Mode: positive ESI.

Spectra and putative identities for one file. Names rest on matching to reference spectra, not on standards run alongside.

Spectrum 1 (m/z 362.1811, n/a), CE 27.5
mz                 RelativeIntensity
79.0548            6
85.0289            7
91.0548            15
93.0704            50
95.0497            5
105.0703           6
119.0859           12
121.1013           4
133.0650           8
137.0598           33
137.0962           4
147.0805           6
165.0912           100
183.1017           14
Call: Level 3: related to the [M+NH4]+ ion of [(2S,3R,4S,5S,6R)-3,4,5-trihydroxy-6-(hydroxymethyl)oxan-2-yl] (2E,6E)-8-hydroxy-2,6-dimethylocta-2,6-dienoate, CC(=CCO)CCC=C(C)C(=O)OC1OC(CO)C(O)C(O)C1O, with -H2 (-2.0157 Da). Formula C16H24O8, [M+NH4]+. The link is tentative.
Annotated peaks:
79.0548 C6H7+
85.0289 C4H5O2+
91.0548 C7H7+
93.0704 C7H9+
95.0497 C6H7O+
105.0703 C8H9+
119.0859 C9H11+
121.1013 C9H13+
137.0962 C9H13O+
147.0805 C10H11O+
165.0912 C10H13O2+
183.1017 C10H15O3+

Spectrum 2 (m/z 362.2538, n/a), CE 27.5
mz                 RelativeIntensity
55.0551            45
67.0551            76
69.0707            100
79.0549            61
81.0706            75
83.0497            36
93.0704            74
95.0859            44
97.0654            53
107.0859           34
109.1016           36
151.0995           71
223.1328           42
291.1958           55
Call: Ion formula C18H36NO6+; adduct and structure open. Estimated probability 0.99.
Annotated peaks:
55.0551 C4H7+
67.0551 C5H7+
69.0707 C5H9+
79.0549 C6H7+
81.0706 C6H9+
83.0497 C5H7O+
93.0704 C7H9+
95.0859 C7H11+
97.0654 C6H9O+
107.0859 C8H11+
109.1016 C8H13+
151.0995 C9H13NO+•
291.1958 C18H27O3+ (H9NO3 lost)

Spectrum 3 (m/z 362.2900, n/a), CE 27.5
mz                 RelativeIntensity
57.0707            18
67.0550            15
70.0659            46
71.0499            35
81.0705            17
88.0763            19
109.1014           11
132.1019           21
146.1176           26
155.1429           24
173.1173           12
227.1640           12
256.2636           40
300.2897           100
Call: Ion formula C19H40NO5+; adduct and structure open. Estimated probability 0.93.
Annotated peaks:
57.0707 C4H9+
67.0550 C5H7+
71.0499 C4H7O+
81.0705 C6H9+
109.1014 C8H13+
155.1429 C10H19O+
173.1173 C9H17O3+
256.2636 C16H34NO+
300.2897 C18H38NO2+ (CH2O3 lost)

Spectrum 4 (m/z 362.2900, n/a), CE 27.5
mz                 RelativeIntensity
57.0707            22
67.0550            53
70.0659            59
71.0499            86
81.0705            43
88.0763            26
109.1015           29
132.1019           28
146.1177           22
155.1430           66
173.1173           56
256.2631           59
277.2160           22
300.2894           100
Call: Ion formula C19H40NO5+; adduct and structure open. Estimated probability 0.93.
Annotated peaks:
57.0707 C4H9+
67.0550 C5H7+
71.0499 C4H7O+
81.0705 C6H9+
109.1015 C8H13+
155.1430 C10H19O+
173.1173 C9H17O3+
256.2631 C16H34NO+
277.2160 C18H29O2+ (CH11NO3 lost)
300.2894 C18H38NO2+ (CH2O3 lost)

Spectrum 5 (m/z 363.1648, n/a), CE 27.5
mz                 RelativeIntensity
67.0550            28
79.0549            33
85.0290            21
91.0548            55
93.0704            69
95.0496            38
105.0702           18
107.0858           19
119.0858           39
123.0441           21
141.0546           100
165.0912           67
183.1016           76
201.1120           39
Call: Likely formula C16H26O9 ([M+H]+, ion C16H27O9+). Estimated probability 0.94.
Annotated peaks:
67.0550 C5H7+
79.0549 C6H7+
85.0290 C4H5O2+
91.0548 C7H7+
93.0704 C7H9+
95.0496 C6H7O+
105.0702 C8H9+
107.0858 C8H11+
119.0858 C9H11+
123.0441 C7H7O2+
141.0546 C7H9O3+
165.0912 C10H13O2+
183.1016 C10H15O3+
201.1120 C10H17O4+
Candidates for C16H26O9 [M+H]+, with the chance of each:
0.23 CC1=C(COC2OC(CO)C(O)C(O)C2O)C(C(CO)C(=O)O)CC1
0.07 C=CC(COC1OC(CO)C(O)C(O)C1O)C1CCOC(=O)C1CO
0.70 other

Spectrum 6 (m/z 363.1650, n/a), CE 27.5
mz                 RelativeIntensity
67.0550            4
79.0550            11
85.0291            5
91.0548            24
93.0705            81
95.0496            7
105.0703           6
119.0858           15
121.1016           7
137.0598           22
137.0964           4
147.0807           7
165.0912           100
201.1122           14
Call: Likely formula C16H26O9 ([M+H]+, ion C16H27O9+). Estimated probability 0.94.
Annotated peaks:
67.0550 C5H7+
79.0550 C6H7+
85.0291 C4H5O2+
91.0548 C7H7+
93.0705 C7H9+
95.0496 C6H7O+
105.0703 C8H9+
119.0858 C9H11+
121.1016 C9H13+
137.0598 C8H9O2+
147.0807 C10H11O+
165.0912 C10H13O2+
201.1122 C10H17O4+
Candidates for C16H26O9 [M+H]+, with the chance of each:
0.23 CC1=C(COC2OC(CO)C(O)C(O)C2O)C(C(CO)C(=O)O)CC1
0.07 C=CC(COC1OC(CO)C(O)C(O)C1O)C1CCOC(=O)C1CO
0.70 other

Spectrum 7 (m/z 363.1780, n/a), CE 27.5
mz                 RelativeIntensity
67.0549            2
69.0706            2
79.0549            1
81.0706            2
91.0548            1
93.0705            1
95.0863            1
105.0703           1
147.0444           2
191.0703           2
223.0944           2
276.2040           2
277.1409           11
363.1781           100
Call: Likely formula C18H28O6 ([M+Na]+, ion C18H28NaO6+). Estimated probability 0.97.
Annotated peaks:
67.0549 C5H7+
69.0706 C5H9+
79.0549 C6H7+
81.0706 C6H9+
91.0548 C7H7+
93.0705 C7H9+
95.0863 C7H11+
105.0703 C8H9+
147.0444 C9H7O2+
191.0703 C11H11O3+
223.0944 C10H16NaO4+
277.1409 C14H22NaO4+ (C4H6O2 lost)
363.1781 C18H28NaO6+ precursor

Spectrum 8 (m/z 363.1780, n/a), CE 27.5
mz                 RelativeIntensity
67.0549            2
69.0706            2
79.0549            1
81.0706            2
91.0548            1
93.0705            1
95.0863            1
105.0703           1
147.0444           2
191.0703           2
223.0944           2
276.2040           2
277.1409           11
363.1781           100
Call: Likely formula C18H28O6 ([M+Na]+, ion C18H28NaO6+). Estimated probability 0.97.
Annotated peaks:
67.0549 C5H7+
69.0706 C5H9+
79.0549 C6H7+
81.0706 C6H9+
91.0548 C7H7+
93.0705 C7H9+
95.0863 C7H11+
105.0703 C8H9+
147.0444 C9H7O2+
191.0703 C11H11O3+
223.0944 C10H16NaO4+
277.1409 C14H22NaO4+ (C4H6O2 lost)
363.1781 C18H28NaO6+ precursor

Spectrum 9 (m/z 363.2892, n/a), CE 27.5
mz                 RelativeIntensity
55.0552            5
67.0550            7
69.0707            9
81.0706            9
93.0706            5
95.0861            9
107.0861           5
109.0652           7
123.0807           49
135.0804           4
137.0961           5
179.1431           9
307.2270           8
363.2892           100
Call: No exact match. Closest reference: FA 20:2;O ([M+H-H2O]+ 307.2632), shifted by +56.0262 (+C3H4O). Ion formula C23H39O3+. Treat the relationship as a lead only.
Annotated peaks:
55.0552 C4H7+
67.0550 C5H7+
69.0707 C5H9+
81.0706 C6H9+
93.0706 C7H9+
95.0861 C7H11+
107.0861 C8H11+
123.0807 C8H11O+
135.0804 C9H11O+
137.0961 C9H13O+
179.1431 C12H19O+
363.2892 C23H39O3+ precursor

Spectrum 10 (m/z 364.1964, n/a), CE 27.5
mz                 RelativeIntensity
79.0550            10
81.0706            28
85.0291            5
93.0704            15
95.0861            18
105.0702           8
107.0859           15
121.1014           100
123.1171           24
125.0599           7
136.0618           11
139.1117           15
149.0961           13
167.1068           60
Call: Likely formula C16H26O8 ([M+NH4]+, ion C16H30NO8+). Estimated probability 0.99.
Annotated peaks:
79.0550 C6H7+
81.0706 C6H9+
85.0291 C4H5O2+
93.0704 C7H9+
95.0861 C7H11+
105.0702 C8H9+
107.0859 C8H11+
121.1014 C9H13+
123.1171 C9H15+
125.0599 C7H9O2+
139.1117 C9H15O+
149.0961 C10H13O+
167.1068 C10H15O2+

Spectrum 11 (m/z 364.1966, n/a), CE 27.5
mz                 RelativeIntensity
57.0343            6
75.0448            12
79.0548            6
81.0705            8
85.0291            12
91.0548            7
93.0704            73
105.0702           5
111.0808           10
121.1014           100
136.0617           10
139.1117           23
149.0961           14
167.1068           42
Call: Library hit: [(2S,3R,4S,5S,6R)-3,4,5-trihydroxy-6-(hydroxymethyl)oxan-2-yl] (2E,6E)-8-hydroxy-2,6-dimethylocta-2,6-dienoate; C16H26O8; [M+NH4]+; CC(=CCO)CCC=C(C)C(=O)OC1OC(CO)C(O)C(O)C1O. Isomers are not excluded.
Annotated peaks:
57.0343 C3H5O+
75.0448 C3H7O2+
79.0548 C6H7+
81.0705 C6H9+
85.0291 C4H5O2+
91.0548 C7H7+
93.0704 C7H9+
105.0702 C8H9+
111.0808 C7H11O+
121.1014 C9H13+
139.1117 C9H15O+
149.0961 C10H13O+
167.1068 C10H15O2+

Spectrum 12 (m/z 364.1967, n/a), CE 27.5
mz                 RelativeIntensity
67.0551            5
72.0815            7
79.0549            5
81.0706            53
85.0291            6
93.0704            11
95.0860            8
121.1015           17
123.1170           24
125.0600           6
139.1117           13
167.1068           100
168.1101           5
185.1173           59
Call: Likely formula C16H26O8 ([M+NH4]+, ion C16H30NO8+). Estimated probability 0.96.
Annotated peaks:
67.0551 C5H7+
79.0549 C6H7+
81.0706 C6H9+
85.0291 C4H5O2+
93.0704 C7H9+
95.0860 C7H11+
121.1015 C9H13+
123.1170 C9H15+
125.0600 C7H9O2+
139.1117 C9H15O+
167.1068 C10H15O2+
185.1173 C10H17O3+

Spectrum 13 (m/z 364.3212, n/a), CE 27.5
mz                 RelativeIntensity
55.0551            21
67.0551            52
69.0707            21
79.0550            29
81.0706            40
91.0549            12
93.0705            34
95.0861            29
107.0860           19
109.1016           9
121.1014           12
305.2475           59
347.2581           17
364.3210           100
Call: Likely formula C23H42NO2 ([M]+, ion C23H42NO2+). Estimated probability 0.93.
Annotated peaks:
55.0551 C4H7+
67.0551 C5H7+
69.0707 C5H9+
79.0550 C6H7+
81.0706 C6H9+
91.0549 C7H7+
93.0705 C7H9+
95.0861 C7H11+
107.0860 C8H11+
109.1016 C8H13+
121.1014 C9H13+
305.2475 C20H33O2+ (C3H9N lost)
364.3210 C23H42NO2+ precursor

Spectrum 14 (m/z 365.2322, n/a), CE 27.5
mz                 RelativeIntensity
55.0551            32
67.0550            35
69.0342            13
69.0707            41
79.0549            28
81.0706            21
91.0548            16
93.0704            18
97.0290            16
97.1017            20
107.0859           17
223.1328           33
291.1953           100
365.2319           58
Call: Ion formula C21H33O5+; adduct and structure open. Estimated probability 0.99.
Annotated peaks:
55.0551 C4H7+
67.0550 C5H7+
69.0342 C4H5O+
69.0707 C5H9+
79.0549 C6H7+
81.0706 C6H9+
91.0548 C7H7+
93.0704 C7H9+
97.0290 C5H5O2+
97.1017 C7H13+
107.0859 C8H11+
223.1328 C13H19O3+
291.1953 C18H27O3+ (C3H6O2 lost)
365.2319 C21H33O5+ precursor

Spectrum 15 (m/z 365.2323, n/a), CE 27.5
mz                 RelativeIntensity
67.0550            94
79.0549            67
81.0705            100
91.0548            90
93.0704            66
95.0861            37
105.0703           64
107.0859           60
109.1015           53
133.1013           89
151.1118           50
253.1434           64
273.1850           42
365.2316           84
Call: Ion formula C21H33O5+; adduct and structure open. Estimated probability 1.00.
Annotated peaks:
67.0550 C5H7+
79.0549 C6H7+
81.0705 C6H9+
91.0548 C7H7+
93.0704 C7H9+
95.0861 C7H11+
105.0703 C8H9+
107.0859 C8H11+
109.1015 C8H13+
133.1013 C10H13+
151.1118 C10H15O+
253.1434 C14H21O4+
273.1850 C18H25O2+ (C3H8O3 lost)
365.2316 C21H33O5+ precursor

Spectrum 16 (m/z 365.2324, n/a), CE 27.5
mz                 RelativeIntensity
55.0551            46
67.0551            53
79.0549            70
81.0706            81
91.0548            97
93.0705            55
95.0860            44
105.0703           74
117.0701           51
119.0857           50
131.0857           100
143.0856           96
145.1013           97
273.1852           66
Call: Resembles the [M+H]+ spectrum of 4-acetyloxy-8-(3-oxo-2-pent-2-enylcyclopenten-1-yl)octanoic acid (CCC=CCC1=C(CCCCC(CCC(=O)O)OC(C)=O)CCC1=O, m/z 351.2166); the precursor differs by +CH2. Likely C21H32O5, observed as [M+H]+. Likely change: one more CH2 (methylated form or homolog). The link is tentative.
Annotated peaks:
55.0551 C4H7+
67.0551 C5H7+
79.0549 C6H7+
81.0706 C6H9+
91.0548 C7H7+
93.0705 C7H9+
95.0860 C7H11+
105.0703 C8H9+
117.0701 C9H9+
119.0857 C9H11+
131.0857 C10H11+
143.0856 C11H11+
145.1013 C11H13+

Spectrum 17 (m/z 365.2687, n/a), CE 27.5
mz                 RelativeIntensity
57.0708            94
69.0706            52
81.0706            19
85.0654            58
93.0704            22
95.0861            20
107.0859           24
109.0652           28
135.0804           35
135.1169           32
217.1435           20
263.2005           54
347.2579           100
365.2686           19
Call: Likely formula C22H36O4 ([M+H]+, ion C22H37O4+). Estimated probability 0.91.
Annotated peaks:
57.0708 C4H9+
69.0706 C5H9+
81.0706 C6H9+
85.0654 C5H9O+
93.0704 C7H9+
95.0861 C7H11+
107.0859 C8H11+
109.0652 C7H9O+
135.0804 C9H11O+
135.1169 C10H15+
217.1435 C11H21O4+
263.2005 C17H27O2+
347.2579 C22H35O3+ (H2O lost)
365.2686 C22H37O4+ precursor

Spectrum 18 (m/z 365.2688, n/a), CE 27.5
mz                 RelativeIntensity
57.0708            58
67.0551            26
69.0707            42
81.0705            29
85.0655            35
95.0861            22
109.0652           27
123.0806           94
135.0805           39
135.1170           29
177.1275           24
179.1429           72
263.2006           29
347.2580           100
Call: Ion formula C22H37O4+; adduct and structure open. Estimated probability 0.99.
Annotated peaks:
57.0708 C4H9+
67.0551 C5H7+
69.0707 C5H9+
81.0705 C6H9+
85.0655 C5H9O+
95.0861 C7H11+
109.0652 C7H9O+
123.0806 C8H11O+
135.0805 C9H11O+
135.1170 C10H15+
177.1275 C12H17O+
179.1429 C12H19O+
263.2006 C17H27O2+
347.2580 C22H35O3+ (H2O lost)

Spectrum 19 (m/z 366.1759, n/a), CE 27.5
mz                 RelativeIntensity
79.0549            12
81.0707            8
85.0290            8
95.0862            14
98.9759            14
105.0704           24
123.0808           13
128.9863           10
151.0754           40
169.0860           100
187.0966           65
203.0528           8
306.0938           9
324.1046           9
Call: Likely formula C15H24O9 ([M+NH4]+, ion C15H28NO9+). Estimated probability 0.99.
Annotated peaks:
79.0549 C6H7+
81.0707 C6H9+
85.0290 C4H5O2+
95.0862 C7H11+
105.0704 C8H9+
123.0808 C8H11O+
151.0754 C9H11O2+
169.0860 C9H13O3+
187.0966 C9H15O4+
Candidates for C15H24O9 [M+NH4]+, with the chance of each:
0.07 CC1=C(C(=O)O)C(CCOC2OC(CO)C(O)C(O)C2O)C(O)C1 (in silico)
0.04 O=C1OCCC2CC(OC3OC(CO)C(O)C(O)C3O)C(CO)C12 (in silico)
0.04 OCC1OC(OC2OCCC3CC4OC4(CO)C32)C(O)C(O)C1O
0.85 other

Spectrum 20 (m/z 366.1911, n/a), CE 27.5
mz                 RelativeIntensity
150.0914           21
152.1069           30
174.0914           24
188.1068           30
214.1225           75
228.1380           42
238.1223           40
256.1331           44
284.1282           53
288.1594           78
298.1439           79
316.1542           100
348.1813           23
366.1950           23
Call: Likely formula C19H27NO6 ([M+H]+, ion C19H28NO6+). Estimated probability 0.92.
Annotated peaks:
150.0914 C9H12NO+
152.1069 C9H14NO+
174.0914 C11H12NO+
188.1068 C12H14NO+
214.1225 C14H16NO+
228.1380 C15H18NO+
238.1223 C16H16NO+
256.1331 C16H18NO2+
284.1282 C17H18NO3+ (C2H10O3 lost)
288.1594 C17H22NO3+ (C2H6O3 lost)
298.1439 C18H20NO3+ (CH8O3 lost)
316.1542 C18H22NO4+ (CH6O2 lost)
348.1813 C19H26NO5+ (H2O lost)
366.1950 C19H28NO6+ precursor

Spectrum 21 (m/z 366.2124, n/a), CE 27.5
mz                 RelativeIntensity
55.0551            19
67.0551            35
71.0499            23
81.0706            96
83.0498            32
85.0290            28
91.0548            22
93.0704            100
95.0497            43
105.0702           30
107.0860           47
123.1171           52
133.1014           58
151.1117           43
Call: Likely formula C16H28O8 ([M+NH4]+, ion C16H32NO8+). Estimated probability 0.97.
Annotated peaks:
55.0551 C4H7+
67.0551 C5H7+
71.0499 C4H7O+
81.0706 C6H9+
83.0498 C5H7O+
85.0290 C4H5O2+
91.0548 C7H7+
93.0704 C7H9+
95.0497 C6H7O+
105.0702 C8H9+
107.0860 C8H11+
123.1171 C9H15+
133.1014 C10H13+
151.1117 C10H15O+

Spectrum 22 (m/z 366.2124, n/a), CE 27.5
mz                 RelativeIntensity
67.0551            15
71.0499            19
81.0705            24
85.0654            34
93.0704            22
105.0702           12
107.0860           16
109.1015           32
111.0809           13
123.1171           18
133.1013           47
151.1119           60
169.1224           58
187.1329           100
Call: Likely formula C16H28O8 ([M+NH4]+, ion C16H32NO8+). Estimated probability 0.98.
Annotated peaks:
67.0551 C5H7+
71.0499 C4H7O+
81.0705 C6H9+
85.0654 C5H9O+
93.0704 C7H9+
105.0702 C8H9+
107.0860 C8H11+
109.1015 C8H13+
111.0809 C7H11O+
123.1171 C9H15+
133.1013 C10H13+
151.1119 C10H15O+
169.1224 C10H17O2+
187.1329 C10H19O3+

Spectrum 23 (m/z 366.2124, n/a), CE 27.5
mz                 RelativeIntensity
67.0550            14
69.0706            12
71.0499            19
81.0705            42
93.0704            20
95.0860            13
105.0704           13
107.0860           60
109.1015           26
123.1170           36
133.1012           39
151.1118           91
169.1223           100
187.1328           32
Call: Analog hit: 2-(hydroxymethyl)-6-(6-hydroxy-6-methyl-3-propan-2-ylcyclohex-3-en-1-yl)oxyoxane-3,4,5-triol | CC(C)C1=CCC(C)(O)C(OC2OC(CO)C(O)C(O)C2O)C1 | [M+NH4]+ | delta +15.9949 | +O. So [M+NH4]+ of C16H28O8. The scaffold is a hypothesis.
Annotated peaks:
67.0550 C5H7+
69.0706 C5H9+
71.0499 C4H7O+
81.0705 C6H9+
93.0704 C7H9+
95.0860 C7H11+
105.0704 C8H9+
107.0860 C8H11+
109.1015 C8H13+
151.1118 C10H15O+
169.1223 C10H17O2+
187.1328 C10H19O3+

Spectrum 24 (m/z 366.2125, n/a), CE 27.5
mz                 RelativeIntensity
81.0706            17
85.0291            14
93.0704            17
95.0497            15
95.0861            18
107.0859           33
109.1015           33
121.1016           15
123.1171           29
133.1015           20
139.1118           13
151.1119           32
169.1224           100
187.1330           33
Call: Level 3: related to the [M+NH4]+ ion of [(2S,3R,4S,5S,6R)-3,4,5-trihydroxy-6-(hydroxymethyl)oxan-2-yl] (2E,6E)-8-hydroxy-2,6-dimethylocta-2,6-dienoate, CC(=CCO)CCC=C(C)C(=O)OC1OC(CO)C(O)C(O)C1O, with +H2 (+2.0157 Da). That gives C16H28O8 ([M+NH4]+). The link is tentative.
Annotated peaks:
81.0706 C6H9+
85.0291 C4H5O2+
93.0704 C7H9+
95.0497 C6H7O+
95.0861 C7H11+
107.0859 C8H11+
109.1015 C8H13+
121.1016 C9H13+
123.1171 C9H15+
133.1015 C10H13+
139.1118 C9H15O+
151.1119 C10H15O+
169.1224 C10H17O2+
187.1330 C10H19O3+

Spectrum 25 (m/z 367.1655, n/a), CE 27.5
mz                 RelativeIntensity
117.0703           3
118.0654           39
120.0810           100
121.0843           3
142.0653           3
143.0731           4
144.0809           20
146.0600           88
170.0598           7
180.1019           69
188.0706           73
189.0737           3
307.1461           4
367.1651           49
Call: Likely formula C21H22N2O4 ([M+H]+, ion C21H23N2O4+). Estimated probability 0.91.
Annotated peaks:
118.0654 C8H8N+
120.0810 C8H10N+
144.0809 C10H10N+
146.0600 C9H8NO+
170.0598 C11H8NO+
180.1019 C10H14NO2+
188.0706 C11H10NO2+
367.1651 C21H23N2O4+ precursor
Candidates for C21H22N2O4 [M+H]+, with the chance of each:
0.19 COC(=O)C(Cc1ccccc1)NC(Cc1c[nH]c2ccccc12)C(=O)O (in silico)
0.81 other

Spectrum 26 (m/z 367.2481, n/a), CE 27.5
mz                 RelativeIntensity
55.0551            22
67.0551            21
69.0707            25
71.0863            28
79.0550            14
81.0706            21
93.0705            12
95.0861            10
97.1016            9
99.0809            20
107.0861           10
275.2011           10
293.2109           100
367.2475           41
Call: Ion formula C21H35O5+; adduct and structure open. Estimated probability 0.96.
Annotated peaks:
55.0551 C4H7+
67.0551 C5H7+
69.0707 C5H9+
71.0863 C5H11+
79.0550 C6H7+
81.0706 C6H9+
93.0705 C7H9+
95.0861 C7H11+
97.1016 C7H13+
99.0809 C6H11O+
107.0861 C8H11+
275.2011 C18H27O2+ (C3H8O3 lost)
293.2109 C18H29O3+ (C3H6O2 lost)
367.2475 C21H35O5+ precursor

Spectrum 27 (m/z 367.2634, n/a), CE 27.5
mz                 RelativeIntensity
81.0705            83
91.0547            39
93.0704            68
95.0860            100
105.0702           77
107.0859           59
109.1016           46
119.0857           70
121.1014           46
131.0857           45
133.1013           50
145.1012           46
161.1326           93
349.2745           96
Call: Ion formula C25H35O2+; adduct and structure open. Estimated probability 0.99.
Annotated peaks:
81.0705 C6H9+
91.0547 C7H7+
93.0704 C7H9+
95.0860 C7H11+
105.0702 C8H9+
107.0859 C8H11+
109.1016 C8H13+
119.0857 C9H11+
121.1014 C9H13+
131.0857 C10H11+
133.1013 C10H13+
145.1012 C11H13+
161.1326 C12H17+

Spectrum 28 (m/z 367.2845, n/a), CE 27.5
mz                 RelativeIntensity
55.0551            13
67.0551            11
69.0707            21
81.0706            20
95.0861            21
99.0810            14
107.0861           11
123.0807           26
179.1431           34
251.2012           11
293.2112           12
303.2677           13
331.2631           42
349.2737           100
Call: Likely formula C22H38O4 ([M+H]+, ion C22H39O4+). Estimated probability 0.92.
Annotated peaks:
55.0551 C4H7+
67.0551 C5H7+
69.0707 C5H9+
81.0706 C6H9+
95.0861 C7H11+
99.0810 C6H11O+
107.0861 C8H11+
123.0807 C8H11O+
179.1431 C12H19O+
251.2012 C16H27O2+
293.2112 C18H29O3+ (C4H10O lost)
331.2631 C22H35O2+ (2 H2O lost)
349.2737 C22H37O3+ (H2O lost)

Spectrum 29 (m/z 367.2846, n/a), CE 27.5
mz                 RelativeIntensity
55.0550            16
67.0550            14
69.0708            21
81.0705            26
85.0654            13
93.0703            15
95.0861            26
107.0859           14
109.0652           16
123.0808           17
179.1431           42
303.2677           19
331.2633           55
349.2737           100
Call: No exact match. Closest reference: FA 18:2;O3 ([M+H-H2O]+ 311.2217), shifted by +56.0626 (+C4H8). That gives C22H39O4+. The scaffold is a hypothesis.
Annotated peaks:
55.0550 C4H7+
67.0550 C5H7+
69.0708 C5H9+
81.0705 C6H9+
93.0703 C7H9+
95.0861 C7H11+
107.0859 C8H11+
109.0652 C7H9O+
123.0808 C8H11O+
179.1431 C12H19O+
331.2633 C22H35O2+ (2 H2O lost)
349.2737 C22H37O3+ (H2O lost)

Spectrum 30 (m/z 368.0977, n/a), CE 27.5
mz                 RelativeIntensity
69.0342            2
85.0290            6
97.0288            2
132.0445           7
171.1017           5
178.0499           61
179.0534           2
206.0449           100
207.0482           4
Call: Ion formula C16H18NO9+; adduct and structure open. Estimated probability 1.00.
Annotated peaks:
85.0290 C4H5O2+
132.0445 C8H6NO+
178.0499 C9H8NO3+
206.0449 C10H8NO4+

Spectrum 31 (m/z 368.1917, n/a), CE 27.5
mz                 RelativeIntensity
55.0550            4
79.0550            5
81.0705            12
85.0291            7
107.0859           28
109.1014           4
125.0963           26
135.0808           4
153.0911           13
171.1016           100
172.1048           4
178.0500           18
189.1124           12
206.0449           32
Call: Likely formula C15H26O9 ([M+NH4]+, ion C15H30NO9+). Estimated probability 0.95.
Annotated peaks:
79.0550 C6H7+
81.0705 C6H9+
85.0291 C4H5O2+
107.0859 C8H11+
125.0963 C8H13O+
153.0911 C9H13O2+
171.1016 C9H15O3+
178.0500 C9H8NO3+
189.1124 C9H17O4+

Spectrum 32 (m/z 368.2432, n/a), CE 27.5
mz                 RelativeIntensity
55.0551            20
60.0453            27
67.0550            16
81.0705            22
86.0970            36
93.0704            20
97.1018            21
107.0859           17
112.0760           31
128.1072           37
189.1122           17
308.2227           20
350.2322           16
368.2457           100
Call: Ion formula C20H34NO5+; adduct and structure open. Estimated probability 0.98.
Annotated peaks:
55.0551 C4H7+
60.0453 C2H6NO+
67.0550 C5H7+
81.0705 C6H9+
86.0970 C5H12N+
93.0704 C7H9+
97.1018 C7H13+
107.0859 C8H11+
112.0760 C6H10NO+
128.1072 C7H14NO+
189.1122 C9H17O4+
308.2227 C18H30NO3+ (C2H4O2 lost)
350.2322 C20H32NO4+ (H2O lost)
368.2457 C20H34NO5+ precursor

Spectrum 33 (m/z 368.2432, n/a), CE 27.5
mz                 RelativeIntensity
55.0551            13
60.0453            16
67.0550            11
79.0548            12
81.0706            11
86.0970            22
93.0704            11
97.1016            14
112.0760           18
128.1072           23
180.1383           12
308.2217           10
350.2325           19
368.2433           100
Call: Ion formula C20H34NO5+; adduct and structure open. Estimated probability 0.98.
Annotated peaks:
55.0551 C4H7+
60.0453 C2H6NO+
67.0550 C5H7+
79.0548 C6H7+
81.0706 C6H9+
86.0970 C5H12N+
93.0704 C7H9+
97.1016 C7H13+
112.0760 C6H10NO+
128.1072 C7H14NO+
180.1383 C11H18NO+
308.2217 C18H30NO3+ (C2H4O2 lost)
350.2325 C20H32NO4+ (H2O lost)
368.2433 C20H34NO5+ precursor
